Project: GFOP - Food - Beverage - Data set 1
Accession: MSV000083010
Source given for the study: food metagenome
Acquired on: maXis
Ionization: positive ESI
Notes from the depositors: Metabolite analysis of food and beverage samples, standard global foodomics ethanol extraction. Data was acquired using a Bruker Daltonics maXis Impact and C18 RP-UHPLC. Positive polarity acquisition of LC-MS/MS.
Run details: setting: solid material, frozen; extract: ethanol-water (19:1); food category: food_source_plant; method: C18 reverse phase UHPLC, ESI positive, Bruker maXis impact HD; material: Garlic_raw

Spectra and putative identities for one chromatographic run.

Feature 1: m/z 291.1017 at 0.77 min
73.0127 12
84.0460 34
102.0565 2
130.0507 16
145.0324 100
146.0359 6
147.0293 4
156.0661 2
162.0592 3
Neutral formula C11H18N2O5S ([M+H]+); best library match Glutamyl-S-allylcysteine, SMILES N(C(=O)CCC(N)C(=O)O)C(CSCC=C)C(=O)O. No standard was run, so an isomer is possible.
Peaks:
  m/z 84.0460 C4H6NO+
  m/z 130.0507 C5H8NO3+
  m/z 145.0324 C6H9O2S+
  m/z 156.0661 C7H10NO3+
  m/z 162.0592 C6H12NO2S+

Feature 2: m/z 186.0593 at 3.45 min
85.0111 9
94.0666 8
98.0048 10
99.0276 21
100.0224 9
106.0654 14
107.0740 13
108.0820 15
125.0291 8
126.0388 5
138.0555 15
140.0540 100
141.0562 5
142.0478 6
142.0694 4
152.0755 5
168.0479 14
Composition C8H12NO2S+; not identified further.
Peaks:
  m/z 85.0111 C4H5S+
  m/z 94.0666 C6H8N+ (C2H4O2S lost)
  m/z 99.0276 C5H7S+ (C3H5NO2 lost)
  m/z 100.0224 C4H6NS+ (C4H6O2 lost)
  m/z 106.0654 C7H8N+ (CH4O2S lost)
  m/z 107.0740 C7H9N+•
  m/z 108.0820 C7H10N+ (CH2O2S lost)
  m/z 126.0388 C6H8NS+ (C2H4O2 lost)
  m/z 138.0555 C7H8NO2+ (CH4S lost)
  m/z 140.0540 C7H10NS+ (CH2O2 lost)
  m/z 142.0694 C7H12NS+ (CO2 lost)
  m/z 168.0479 C8H10NOS+ (H2O lost)

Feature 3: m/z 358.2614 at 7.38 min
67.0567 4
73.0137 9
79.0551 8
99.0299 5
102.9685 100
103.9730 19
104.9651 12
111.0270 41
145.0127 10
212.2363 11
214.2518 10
No annotation.
